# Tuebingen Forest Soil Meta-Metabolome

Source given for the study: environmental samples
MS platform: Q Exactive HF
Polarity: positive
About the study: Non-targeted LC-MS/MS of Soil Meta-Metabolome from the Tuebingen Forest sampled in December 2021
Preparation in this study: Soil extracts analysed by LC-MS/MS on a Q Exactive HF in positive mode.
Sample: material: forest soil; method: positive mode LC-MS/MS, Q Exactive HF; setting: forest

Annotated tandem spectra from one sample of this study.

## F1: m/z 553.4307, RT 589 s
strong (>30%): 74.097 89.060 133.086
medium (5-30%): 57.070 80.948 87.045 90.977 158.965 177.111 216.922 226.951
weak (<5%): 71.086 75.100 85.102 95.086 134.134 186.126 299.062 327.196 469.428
Composition C29H61O9+; not identified further. This ion alone may not settle the call.
Peak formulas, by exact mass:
133.086 = C6H13O3+
89.060 = C4H9O2+
87.045 = C4H7O2+
57.070 = C4H9+

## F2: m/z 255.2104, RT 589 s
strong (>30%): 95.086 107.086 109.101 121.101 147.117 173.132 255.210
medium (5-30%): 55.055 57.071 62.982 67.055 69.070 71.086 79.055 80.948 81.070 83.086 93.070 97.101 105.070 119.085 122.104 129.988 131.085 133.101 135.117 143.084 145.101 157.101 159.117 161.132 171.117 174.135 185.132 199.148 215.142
Composition C19H27+; not identified further.
Peak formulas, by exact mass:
255.210 = precursor
199.148 = C15H19+ loss of C4H8
185.132 = C14H17+ loss of C5H10
173.132 = C13H17+ loss of C6H10
171.117 = C13H15+ loss of C6H12
161.132 = C12H17+ loss of C7H10
159.117 = C12H15+ loss of C7H12
157.101 = C12H13+ loss of C7H14
147.117 = C11H15+
145.101 = C11H13+
135.117 = C10H15+
133.101 = C10H13+
131.085 = C10H11+
121.101 = C9H13+
119.085 = C9H11+
109.101 = C8H13+
107.086 = C8H11+
105.070 = C8H9+
97.101 = C7H13+
95.086 = C7H11+
93.070 = C7H9+
83.086 = C6H11+
81.070 = C6H9+
79.055 = C6H7+
71.086 = C5H11+
69.070 = C5H9+
67.055 = C5H7+
57.071 = C4H9+
55.055 = C4H7+

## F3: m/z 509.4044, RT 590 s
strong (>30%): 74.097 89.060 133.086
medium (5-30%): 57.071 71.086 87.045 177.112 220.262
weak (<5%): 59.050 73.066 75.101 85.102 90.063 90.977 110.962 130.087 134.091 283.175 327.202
Likely formula C27H56O8 ([M+H]+, ion C27H57O8+).
Peak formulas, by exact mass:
87.045 = C4H7O2+
71.086 = C5H11+
57.071 = C4H9+
Ranked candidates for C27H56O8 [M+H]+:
CCCCCCCCCCCCCOCCOCCOCCOCCOCCOCCOCCO 0.17
CCCCCCCCCCCC(C)OCCOCCOCCOCCOCCOCCOCCO (in silico) 0.08
CC(C)CCCCCCCCCCOCCOCCOCCOCCOCCOCCOCCO 0.04
something else 0.71

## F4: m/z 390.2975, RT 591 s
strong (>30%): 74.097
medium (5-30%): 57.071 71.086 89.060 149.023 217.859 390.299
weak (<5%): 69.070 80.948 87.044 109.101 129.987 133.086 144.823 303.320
Composition C22H41NNaO3+; not identified further. This ion alone may not settle the call.
Peak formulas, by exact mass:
390.299 = precursor
74.097 = C4H12N+
71.086 = C5H11+
57.071 = C4H9+

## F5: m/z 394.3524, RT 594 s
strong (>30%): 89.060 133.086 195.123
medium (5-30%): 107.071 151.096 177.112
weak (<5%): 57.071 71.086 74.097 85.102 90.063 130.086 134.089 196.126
Likely formula C21H44O5 ([M+NH4]+, ion C21H48NO5+).
Peak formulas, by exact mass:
195.123 = C8H19O5+
151.096 = C6H15O4+
107.071 = C4H11O3+
Ranked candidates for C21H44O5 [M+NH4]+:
2-[2-[2-(2-tridecoxyethoxy)ethoxy]ethoxy]ethanol, CCCCCCCCCCCCCOCCOCCOCCOCCO 0.13
2-[2-[2-(2-tridecan-7-yloxyethoxy)ethoxy]ethoxy]ethanol, CCCCCCC(CCCCCC)OCCOCCOCCOCCO 0.06
CCCCCCCCCCCC(C)OCCOCCOCCOCCO (in silico) 0.04
something else 0.77

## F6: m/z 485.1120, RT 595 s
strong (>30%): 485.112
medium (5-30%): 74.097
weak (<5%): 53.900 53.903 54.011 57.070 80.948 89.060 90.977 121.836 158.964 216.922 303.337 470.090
Composition C23H21F3N2NaO3S+; not identified further. This ion alone may not settle the call.
Peak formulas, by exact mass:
485.112 = precursor
470.090 = C22H18F3N2NaO3S+•
158.964 = C2HFN2NaO2S+
74.097 = C4H12N+
57.070 = C4H9+

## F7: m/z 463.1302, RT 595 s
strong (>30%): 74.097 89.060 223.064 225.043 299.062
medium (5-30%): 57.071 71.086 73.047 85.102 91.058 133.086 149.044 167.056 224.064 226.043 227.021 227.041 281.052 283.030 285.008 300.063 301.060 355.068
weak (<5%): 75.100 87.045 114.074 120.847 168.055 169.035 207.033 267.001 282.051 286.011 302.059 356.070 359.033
Composition C23H22F3N2O3S+; not identified further.
Peak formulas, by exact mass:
301.060 = C16H11F2N2S+
299.062 = C16H13NO3S+•
285.008 = C12H6F3NO2S+•
227.041 = C13H5F2N2+
149.044 = C6H10FOS+
91.058 = C4H11S+
85.102 = C6H13+
74.097 = C4H12N+
71.086 = C5H11+
57.071 = C4H9+

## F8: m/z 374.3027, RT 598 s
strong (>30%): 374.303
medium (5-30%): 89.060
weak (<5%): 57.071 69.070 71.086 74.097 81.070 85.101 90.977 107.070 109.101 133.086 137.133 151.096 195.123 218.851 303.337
Composition C22H41NNaO2+; not identified further. This ion alone may not settle the call.
Peak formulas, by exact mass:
374.303 = precursor
109.101 = C8H13+
85.101 = C6H13+
74.097 = C4H12N+
71.086 = C5H11+
69.070 = C5H9+
57.071 = C4H9+

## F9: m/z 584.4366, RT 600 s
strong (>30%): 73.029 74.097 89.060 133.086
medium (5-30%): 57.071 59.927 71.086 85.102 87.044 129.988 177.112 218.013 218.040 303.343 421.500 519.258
Composition C29H62NO10+; not identified further.
Peak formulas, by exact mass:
177.112 = C8H17O4+
133.086 = C6H13O3+
89.060 = C4H9O2+
87.044 = C4H7O2+
85.102 = C6H13+
73.029 = C3H5O2+
71.086 = C5H11+
57.071 = C4H9+

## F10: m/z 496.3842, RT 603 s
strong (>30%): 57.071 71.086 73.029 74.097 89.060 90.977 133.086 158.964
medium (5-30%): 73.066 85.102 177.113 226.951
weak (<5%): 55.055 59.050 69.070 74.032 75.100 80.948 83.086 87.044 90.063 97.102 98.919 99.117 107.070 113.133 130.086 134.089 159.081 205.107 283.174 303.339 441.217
Composition C25H54NO8+; not identified further.
Peak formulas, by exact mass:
177.113 = C8H17O4+
133.086 = C6H13O3+
89.060 = C4H9O2+
87.044 = C4H7O2+
85.102 = C6H13+
73.066 = C4H9O+
73.029 = C3H5O2+
71.086 = C5H11+
57.071 = C4H9+

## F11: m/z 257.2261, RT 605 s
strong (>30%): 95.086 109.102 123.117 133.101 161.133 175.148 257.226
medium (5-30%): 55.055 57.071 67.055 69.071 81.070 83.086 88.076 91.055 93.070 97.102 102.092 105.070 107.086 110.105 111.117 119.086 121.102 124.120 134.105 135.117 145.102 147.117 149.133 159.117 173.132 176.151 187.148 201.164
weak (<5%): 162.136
Composition C19H29+; not identified further.
Peak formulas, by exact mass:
257.226 = precursor
201.164 = C15H21+ loss of C4H8
187.148 = C14H19+ loss of C5H10
175.148 = C13H19+ loss of C6H10
173.132 = C13H17+ loss of C6H12
161.133 = C12H17+ loss of C7H12
159.117 = C12H15+ loss of C7H14
149.133 = C11H17+
147.117 = C11H15+
145.102 = C11H13+
135.117 = C10H15+
133.101 = C10H13+
123.117 = C9H15+
121.102 = C9H13+
119.086 = C9H11+
111.117 = C8H15+
109.102 = C8H13+
107.086 = C8H11+
105.070 = C8H9+
97.102 = C7H13+
95.086 = C7H11+
93.070 = C7H9+
91.055 = C7H7+
83.086 = C6H11+
81.070 = C6H9+
69.071 = C5H9+
67.055 = C5H7+
57.071 = C4H9+
55.055 = C4H7+

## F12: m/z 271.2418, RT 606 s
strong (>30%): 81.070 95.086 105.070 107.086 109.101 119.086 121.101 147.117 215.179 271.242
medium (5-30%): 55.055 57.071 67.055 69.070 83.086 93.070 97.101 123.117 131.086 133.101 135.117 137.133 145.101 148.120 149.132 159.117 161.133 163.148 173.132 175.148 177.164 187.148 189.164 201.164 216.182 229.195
Composition C20H31+; not identified further.
Peak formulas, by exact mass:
271.242 = precursor
229.195 = C17H25+ loss of C3H6
215.179 = C16H23+ loss of C4H8
201.164 = C15H21+ loss of C5H10
189.164 = C14H21+ loss of C6H10
187.148 = C14H19+ loss of C6H12
177.164 = C13H21+ loss of C7H10
175.148 = C13H19+ loss of C7H12
173.132 = C13H17+ loss of C7H14
163.148 = C12H19+
161.133 = C12H17+
159.117 = C12H15+
149.132 = C11H17+
147.117 = C11H15+
145.101 = C11H13+
137.133 = C10H17+
135.117 = C10H15+
133.101 = C10H13+
131.086 = C10H11+
123.117 = C9H15+
121.101 = C9H13+
119.086 = C9H11+
109.101 = C8H13+
107.086 = C8H11+
105.070 = C8H9+
97.101 = C7H13+
95.086 = C7H11+
93.070 = C7H9+
83.086 = C6H11+
81.070 = C6H9+
69.070 = C5H9+
67.055 = C5H7+
57.071 = C4H9+
55.055 = C4H7+

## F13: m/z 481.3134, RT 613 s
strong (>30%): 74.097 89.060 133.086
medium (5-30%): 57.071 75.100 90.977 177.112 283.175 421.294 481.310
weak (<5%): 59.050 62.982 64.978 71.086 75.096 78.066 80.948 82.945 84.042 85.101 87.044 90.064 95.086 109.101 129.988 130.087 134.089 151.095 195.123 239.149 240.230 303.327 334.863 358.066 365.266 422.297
Likely formula C25H46O7 ([M+Na]+, ion C25H46NaO7+).
Peak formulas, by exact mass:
481.310 = precursor
421.294 = C23H42NaO5+ loss of C2H4O2
283.175 = C12H27O7+
57.071 = C4H9+

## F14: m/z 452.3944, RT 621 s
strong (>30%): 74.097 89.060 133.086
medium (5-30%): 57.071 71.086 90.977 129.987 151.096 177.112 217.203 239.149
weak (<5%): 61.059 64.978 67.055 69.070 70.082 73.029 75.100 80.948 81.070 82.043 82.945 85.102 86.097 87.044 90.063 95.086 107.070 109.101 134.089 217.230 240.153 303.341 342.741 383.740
Composition C24H54NO6+; not identified further.
Peak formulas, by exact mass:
239.149 = C10H23O6+
71.086 = C5H11+
57.071 = C4H9+

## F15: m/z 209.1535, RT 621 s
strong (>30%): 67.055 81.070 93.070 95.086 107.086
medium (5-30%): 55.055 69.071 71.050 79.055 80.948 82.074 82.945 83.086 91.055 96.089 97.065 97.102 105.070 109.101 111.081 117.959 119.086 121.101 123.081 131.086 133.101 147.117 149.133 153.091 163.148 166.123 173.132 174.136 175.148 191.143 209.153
Composition C13H21O2+; not identified further.
Peak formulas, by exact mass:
209.153 = precursor
191.143 = C13H19O+ loss of H2O
173.132 = C13H17+ loss of 2 H2O
163.148 = C12H19+ loss of CH2O2
153.091 = C9H13O2+ loss of C4H8
149.133 = C11H17+ loss of C2H4O2
147.117 = C11H15+ loss of C2H6O2
133.101 = C10H13+ loss of C3H8O2
131.086 = C10H11+ loss of C3H10O2
123.081 = C8H11O+ loss of C5H10O
121.101 = C9H13+ loss of C4H8O2
119.086 = C9H11+ loss of C4H10O2
111.081 = C7H11O+ loss of C6H10O
109.101 = C8H13+
107.086 = C8H11+
105.070 = C8H9+
97.102 = C7H13+
97.065 = C6H9O+
95.086 = C7H11+
93.070 = C7H9+
91.055 = C7H7+
83.086 = C6H11+
81.070 = C6H9+
79.055 = C6H7+
71.050 = C4H7O+
69.071 = C5H9+
67.055 = C5H7+
55.055 = C4H7+

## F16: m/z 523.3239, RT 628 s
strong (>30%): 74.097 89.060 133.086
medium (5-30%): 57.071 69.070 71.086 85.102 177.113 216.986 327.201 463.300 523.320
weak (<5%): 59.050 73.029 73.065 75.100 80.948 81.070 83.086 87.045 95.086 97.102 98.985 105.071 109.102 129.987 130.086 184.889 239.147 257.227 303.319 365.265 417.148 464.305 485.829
Likely formula C27H48O8 ([M+Na]+, ion C27H48NaO8+).
Peak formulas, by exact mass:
523.320 = precursor
87.045 = C4H7O2+
85.102 = C6H13+
73.029 = C3H5O2+
71.086 = C5H11+
69.070 = C5H9+
59.050 = C3H7O+
57.071 = C4H9+

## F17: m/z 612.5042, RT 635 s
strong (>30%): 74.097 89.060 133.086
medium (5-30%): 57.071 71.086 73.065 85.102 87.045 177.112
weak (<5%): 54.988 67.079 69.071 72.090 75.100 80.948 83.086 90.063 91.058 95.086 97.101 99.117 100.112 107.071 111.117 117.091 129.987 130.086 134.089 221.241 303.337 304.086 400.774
Composition C32H70NO9+; not identified further. Class: Organooxygen compounds.
Peak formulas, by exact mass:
87.045 = C4H7O2+
85.102 = C6H13+
73.065 = C4H9O+
71.086 = C5H11+
57.071 = C4H9+

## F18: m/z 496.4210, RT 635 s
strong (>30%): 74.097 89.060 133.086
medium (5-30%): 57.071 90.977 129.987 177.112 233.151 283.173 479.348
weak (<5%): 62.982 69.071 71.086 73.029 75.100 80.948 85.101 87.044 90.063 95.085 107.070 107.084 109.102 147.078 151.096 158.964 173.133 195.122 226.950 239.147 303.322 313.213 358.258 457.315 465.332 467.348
Composition C26H58NO7+; not identified further.
Peak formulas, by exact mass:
71.086 = C5H11+
57.071 = C4H9+
